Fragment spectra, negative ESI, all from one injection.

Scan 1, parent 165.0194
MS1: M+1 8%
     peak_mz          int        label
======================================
     121.030          100    C7H5O2-
     165.019            6 C8H5O4- (precursor)
Assignment: C8H5O4-; most likely C8H6O4 as [M-H]-. No structure assigned. Retention 13.3 min. Collision energy 40.
Structure candidates for C8H6O4 [M-H]-, most likely first: Terephthalic acid, O=C(O)c1ccc(C(=O)O)cc1, p=0.41; not listed, p=0.59

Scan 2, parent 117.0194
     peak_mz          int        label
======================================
      59.014           14    C2H3O2-
      60.897            3
      71.050            4
      73.030          100    C3H5O2-
      75.009            7    C2H3O3-
      99.009           12    C4H3O3-
     117.019           38 C4H5O4- (precursor)
Assignment: The ion is C4H5O4-. Retention 13.3 min. Collision energy 40.

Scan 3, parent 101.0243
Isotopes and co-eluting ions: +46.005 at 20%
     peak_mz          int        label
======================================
      54.999            8
      57.034           13     C3H5O-
      59.014          100    C2H3O2-
      73.030           21    C3H5O2-
      86.913            9
Assignment: The ion is C4H5O3-. Retention 13.3 min. Collision energy 40.

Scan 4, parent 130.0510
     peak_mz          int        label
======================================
      84.082           16
      86.062           20    C4H8NO-
      88.041          100   C3H6NO2-
     130.051           59 C5H8NO3- (precursor)
Assignment: C5H8NO3-; most likely C5H9NO3 as [M-H]-. No structure assigned. Likely class: Carboxylic acids and derivatives. Retention 13.3 min. Collision energy 40.
Structure candidates for C5H9NO3 [M-H]-, most likely first: N-acetylalanine, CC(=O)NC(C)C(=O)O, p=0.43; not listed, p=0.57

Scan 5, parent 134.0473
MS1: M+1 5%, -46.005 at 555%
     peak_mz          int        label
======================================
      58.089            1
      80.965            3
      92.026            2    C4H2N3-
      96.970            2
     107.036            8    C4H3N4-
     114.948            1
     116.008            2
     134.047          100 C5H4N5- (precursor)
Assignment: The ion is C5H4N5-. Retention 13.3 min. Collision energy 40.

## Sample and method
Species: Homo sapiens
Instrument: Thermo Q Exactive Plus Orbitrap
Preparation in this study: CD163 magnetic bead isolation of myeloid cells, dried, reconstituted in 50% acetonitrile; HILIC XBridge Amide column, Q Exactive Plus, positive/negative polarity switching, m/z 70-850.
Run details: material: tumor-infiltrating myeloid cells; clinical group: glioblastoma; treatment: Tumor; chromatography: HILIC; Water''s Xbridge amide (100 x 3mm, 3.5 um)
Dataset: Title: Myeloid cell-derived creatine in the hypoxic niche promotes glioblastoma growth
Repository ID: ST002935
